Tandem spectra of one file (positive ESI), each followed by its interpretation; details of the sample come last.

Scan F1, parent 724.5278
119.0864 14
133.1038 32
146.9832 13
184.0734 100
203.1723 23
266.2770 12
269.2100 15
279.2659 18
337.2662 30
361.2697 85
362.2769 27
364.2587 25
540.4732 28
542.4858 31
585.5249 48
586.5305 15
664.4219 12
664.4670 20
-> Composition C41H75NO7P+; not identified further. Likely class: Glycerophospholipids. Retention 8.5 min.
Peak assignments: 119.0864 C9H11+; 146.9832 C4H4O4P+; 184.0734 C5H15NO4P+; 269.2100 C16H29O3+; 279.2659 C19H35O+; 364.2587 C18H39NO4P+; 585.5249 C39H69O3+; 664.4670 C38H67NO6P+ (C3H8O lost)

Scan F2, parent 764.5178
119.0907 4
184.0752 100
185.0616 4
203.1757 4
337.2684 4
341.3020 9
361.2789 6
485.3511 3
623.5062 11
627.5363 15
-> Composition C43H75NO8P+; not identified further. Likely class: Glycerophospholipids. Retention 8.8 min.
Peak assignments: 341.3020 C21H41O3+; 623.5062 C41H67O4+; 627.5363 C41H71O4+

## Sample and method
Source given for the study: animalia
Mass spectrometer: maXis
Preparation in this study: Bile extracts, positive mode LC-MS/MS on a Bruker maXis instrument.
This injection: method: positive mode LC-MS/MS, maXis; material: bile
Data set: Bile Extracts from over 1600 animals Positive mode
